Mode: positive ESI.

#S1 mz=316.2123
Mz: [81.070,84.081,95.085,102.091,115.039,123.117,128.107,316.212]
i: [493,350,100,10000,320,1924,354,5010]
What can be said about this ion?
Likely formula C16H29NO5 ([M+H]+, ion C16H30NO5+). Likely class: Fatty Acyls. Confidence 0.91. Observed at 1.8 min.
Chance of each structure for C16H29NO5 [M+H]+: COC(=O)CCC(=O)OCCN1C(C)(C)CC(O)CC1(C)C (11%); CC1(C)CC(OC(=O)CCCC(=O)O)CC(C)(C)N1CCO (in silico) (3%); COC(=O)CCC(=O)OC1CC(C)(C)N(CCO)C(C)(C)C1 (in silico) (3%); none of these (83%)
Peak formulas, by exact mass: 81.070: C6H9+; 102.091: C5H12NO+; 123.117: C9H15+; 316.212: precursor

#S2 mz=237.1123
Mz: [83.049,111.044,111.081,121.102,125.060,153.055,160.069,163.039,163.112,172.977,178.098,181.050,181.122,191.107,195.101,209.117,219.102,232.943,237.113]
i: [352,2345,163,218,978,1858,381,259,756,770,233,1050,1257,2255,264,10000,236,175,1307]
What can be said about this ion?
The ion is C13H17O4+. Confidence 0.99. Observed at 5.1 min.
Peak formulas, by exact mass: 111.044: C6H7O2+; 125.060: C7H9O2+; 153.055: C8H9O3+ (C5H8O lost); 163.112: C11H15O+ (C2H2O3 lost); 181.050: C9H9O4+ (C4H8 lost); 181.122: C11H17O2+ (C2O2 lost); 191.107: C12H15O2+ (CH2O2 lost); 209.117: C12H17O3+ (CO lost); 237.113: precursor

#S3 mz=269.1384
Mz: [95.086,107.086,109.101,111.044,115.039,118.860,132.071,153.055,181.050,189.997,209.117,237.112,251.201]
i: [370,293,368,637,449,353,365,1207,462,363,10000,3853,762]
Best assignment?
Likely formula C14H20O5 ([M+H]+, ion C14H21O5+). Confidence 0.96. Observed at 5.1 min.
Chance of each structure for C14H20O5 [M+H]+: methyl 5-(4,4-dimethyl-2,6-dioxocyclohexyl)-5-oxopentanoate, COC(=O)CCCC(=O)C1C(=O)CC(C)(C)CC1=O (17%); COC(=O)CC1CCOC(=O)C12CC(C)(C)CC2=O (12%); COC(=O)CCC(O)=C1C(=O)CC(C)(C)C(C)C1=O (in silico) (4%); none of these (67%)
Peak formulas, by exact mass: 111.044: C6H7O2+; 115.039: C5H7O3+; 153.055: C8H9O3+; 181.050: C9H9O4+ (C5H12O lost); 209.117: C12H17O3+ (C2H4O2 lost); 237.112: C13H17O4+ (CH4O lost)

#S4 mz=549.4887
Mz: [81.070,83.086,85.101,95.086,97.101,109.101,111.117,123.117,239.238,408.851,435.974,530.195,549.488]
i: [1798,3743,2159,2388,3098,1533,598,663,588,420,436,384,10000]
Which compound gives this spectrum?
The ion is C35H65O4+. Confidence 0.99. Observed at 5.3 min.
Peak formulas, by exact mass: 81.070: C6H9+; 83.086: C6H11+; 85.101: C6H13+; 95.086: C7H11+; 97.101: C7H13+; 109.101: C8H13+; 111.117: C8H15+; 123.117: C9H15+; 239.238: C16H31O+; 549.488: precursor

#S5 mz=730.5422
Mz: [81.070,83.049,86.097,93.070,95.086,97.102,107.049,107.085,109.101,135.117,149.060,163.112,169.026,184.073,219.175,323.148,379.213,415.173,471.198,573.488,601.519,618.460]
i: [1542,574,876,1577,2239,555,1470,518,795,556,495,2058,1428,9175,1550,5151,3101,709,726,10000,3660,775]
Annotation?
[M+H]+ of PC 32:2, C40H76NO8P (rule-based lipid annotation). Observed at 5.7 min.
Peak formulas, by exact mass: 81.070: C6H9+; 83.049: C5H7O+; 86.097: C5H12N+; 93.070: C7H9+; 95.086: C7H11+; 97.102: C7H13+; 107.049: C7H7O+; 107.085: C8H11+; 109.101: C8H13+; 135.117: C10H15+; 149.060: C9H9O2+; 163.112: C11H15O+; 169.026: C4H10O5P+; 184.073: C5H15NO4P+; 219.175: C15H23O+; 573.488: C37H65O4+; 601.519: C39H69O4+

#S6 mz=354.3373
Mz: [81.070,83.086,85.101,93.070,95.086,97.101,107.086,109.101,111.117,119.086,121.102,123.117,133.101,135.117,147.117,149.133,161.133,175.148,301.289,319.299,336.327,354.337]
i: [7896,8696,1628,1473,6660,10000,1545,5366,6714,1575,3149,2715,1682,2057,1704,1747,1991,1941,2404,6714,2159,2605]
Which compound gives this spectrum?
The ion is C22H44NO2+. Confidence 0.96. Observed at 5.7 min.
Peak formulas, by exact mass: 81.070: C6H9+; 83.086: C6H11+; 85.101: C6H13+; 93.070: C7H9+; 95.086: C7H11+; 97.101: C7H13+; 107.086: C8H11+; 109.101: C8H13+; 111.117: C8H15+; 119.086: C9H11+; 121.102: C9H13+; 123.117: C9H15+; 133.101: C10H13+; 135.117: C10H15+; 147.117: C11H15+; 149.133: C11H17+; 161.133: C12H17+; 175.148: C13H19+; 301.289: C22H37+ (2 H2O + NH3 lost); 319.299: C22H39O+ (H2O + NH3 lost); 336.327: C22H42NO+ (H2O lost); 354.337: precursor

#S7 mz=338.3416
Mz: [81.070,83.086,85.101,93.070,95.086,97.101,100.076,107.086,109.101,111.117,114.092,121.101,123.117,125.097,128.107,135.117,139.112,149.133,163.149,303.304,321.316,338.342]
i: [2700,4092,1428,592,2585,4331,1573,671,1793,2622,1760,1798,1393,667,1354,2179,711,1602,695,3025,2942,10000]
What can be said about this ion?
The ion is C22H44NO+. Likely class: Fatty Acyls. Confidence 1.00. Observed at 5.8 min.
Peak formulas, by exact mass: 81.070: C6H9+; 83.086: C6H11+; 85.101: C6H13+; 93.070: C7H9+; 95.086: C7H11+; 97.101: C7H13+; 100.076: C5H10NO+; 107.086: C8H11+; 109.101: C8H13+; 111.117: C8H15+; 114.092: C6H12NO+; 121.101: C9H13+; 123.117: C9H15+; 125.097: C8H13O+; 128.107: C7H14NO+; 135.117: C10H15+; 139.112: C9H15O+; 149.133: C11H17+; 163.149: C12H19+; 303.304: C22H39+ (H2O + NH3 lost); 321.316: C22H41O+ (NH3 lost); 338.342: precursor

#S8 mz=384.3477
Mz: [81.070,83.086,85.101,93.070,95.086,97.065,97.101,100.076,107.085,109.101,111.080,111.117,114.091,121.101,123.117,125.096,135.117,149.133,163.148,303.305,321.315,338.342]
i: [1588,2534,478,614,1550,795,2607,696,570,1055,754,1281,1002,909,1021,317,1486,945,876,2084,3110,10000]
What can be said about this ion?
Likely formula C23H45NO3 ([M+H]+, ion C23H46NO3+). Confidence 0.98. Observed at 5.8 min.
Chance of each structure for C23H45NO3 [M+H]+: 23-amino-23-oxotricosanoic acid, NC(=O)CCCCCCCCCCCCCCCCCCCCCC(=O)O (14%); none of these (86%)
Peak formulas, by exact mass: 81.070: C6H9+; 83.086: C6H11+; 85.101: C6H13+; 93.070: C7H9+; 95.086: C7H11+; 97.065: C6H9O+; 97.101: C7H13+; 100.076: C5H10NO+; 107.085: C8H11+; 109.101: C8H13+; 111.080: C7H11O+; 111.117: C8H15+; 114.091: C6H12NO+; 121.101: C9H13+; 123.117: C9H15+; 135.117: C10H15+; 149.133: C11H17+; 163.148: C12H19+; 303.305: C22H39+ (CH7NO3 lost); 321.315: C22H41O+ (CH5NO2 lost); 338.342: C22H44NO+ (CH2O2 lost)

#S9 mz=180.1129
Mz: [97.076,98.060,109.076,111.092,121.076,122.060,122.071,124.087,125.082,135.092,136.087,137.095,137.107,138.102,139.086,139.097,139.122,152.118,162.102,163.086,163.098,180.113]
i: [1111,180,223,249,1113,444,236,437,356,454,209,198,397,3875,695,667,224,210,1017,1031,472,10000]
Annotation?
Likely formula C9H13N3O ([M+H]+, ion C9H14N3O+). Confidence 0.81. Observed at 7.7 min.
Peak formulas, by exact mass: 97.076: C5H9N2+ (C4H5NO lost); 98.060: C5H8NO+ (C4H6N2 lost); 109.076: C6H9N2+ (C3H5NO lost); 111.092: C6H11N2+ (C3H3NO lost); 121.076: C7H9N2+ (C2H5NO lost); 122.060: C7H8NO+ (C2H6N2 lost); 122.071: C6H8N3+ (C3H6O lost); 124.087: C6H10N3+ (C3H4O lost); 135.092: C8H11N2+ (CH3NO lost); 136.087: C7H10N3+ (C2H4O lost); 137.107: C8H13N2+ (HNCO lost); 138.102: C7H12N3+ (C2H2O lost); 139.086: C7H11N2O+ (C2H3N lost); 152.118: C8H14N3+ (CO lost); 162.102: C9H12N3+ (H2O lost); 163.086: C9H11N2O+ (NH3 lost); 180.113: precursor

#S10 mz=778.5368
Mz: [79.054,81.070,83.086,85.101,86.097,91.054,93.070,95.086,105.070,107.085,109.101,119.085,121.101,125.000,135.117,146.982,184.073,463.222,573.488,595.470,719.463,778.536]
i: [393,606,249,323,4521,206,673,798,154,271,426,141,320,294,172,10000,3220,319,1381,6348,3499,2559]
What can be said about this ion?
Likely formula C42H78NO8P ([M+Na]+, ion C42H78NNaO8P+). Likely class: Glycerophospholipids. Confidence 0.97. Observed at 7.7 min.
Peak formulas, by exact mass: 81.070: C6H9+; 86.097: C5H12N+; 93.070: C7H9+; 95.086: C7H11+; 109.101: C8H13+; 146.982: C2H5NaO4P+; 719.463: C39H69NaO8P+ (C3H9N lost); 778.536: precursor

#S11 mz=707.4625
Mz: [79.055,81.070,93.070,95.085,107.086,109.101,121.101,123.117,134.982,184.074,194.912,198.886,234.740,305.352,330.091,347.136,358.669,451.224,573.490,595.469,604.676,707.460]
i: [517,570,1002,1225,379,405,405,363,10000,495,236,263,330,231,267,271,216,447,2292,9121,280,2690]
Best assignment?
Likely formula C38H69O8P ([M+Na]+, ion C38H69NaO8P+). Likely class: Glycerophospholipids. Confidence 0.93. Observed at 7.7 min.
Chance of each structure for C38H69O8P [M+Na]+: CCC=CCC=CCC=CCCCCCCCC(=O)OC(COC(=O)CCCCCCCCCCCCCCC)COP(=O)(O)OC (30%); CCC=CCC=CCC=CCCCCCCCC(=O)OCC(COP(=O)(O)OC)OC(=O)CCCCCCCCCCCCCCC (in silico) (4%); CCCCC=CCC=CCCCCCCCC(=O)OC(COC(=O)CCCCCCCC=CCCCCCCC)COP(=O)(O)OC (3%); none of these (63%)
Peak formulas, by exact mass: 79.055: C6H7+; 81.070: C6H9+; 93.070: C7H9+; 95.085: C7H11+; 109.101: C8H13+; 121.101: C9H13+; 134.982: CH5NaO4P+; 451.224: C22H37NaO6P+; 573.490: C37H65O4+; 707.460: precursor

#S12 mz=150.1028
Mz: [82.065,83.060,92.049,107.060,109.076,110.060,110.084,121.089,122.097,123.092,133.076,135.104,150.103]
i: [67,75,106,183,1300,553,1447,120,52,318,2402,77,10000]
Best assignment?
The ion is C8H12N3+. Confidence 1.00. Observed at 7.7 min.
Peak formulas, by exact mass: 92.049: C6H6N+ (C2H6N2 lost); 107.060: C6H7N2+ (C2H5N lost); 109.076: C6H9N2+ (C2H3N lost); 123.092: C7H11N2+ (HCN lost); 133.076: C8H9N2+ (NH3 lost); 150.103: precursor

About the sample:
Organism: Cucumis melo
MS platform: Q Exactive
Material: leaf 6
Treatment: Pseudomonas 1606
Data set: bacterized plants
Repository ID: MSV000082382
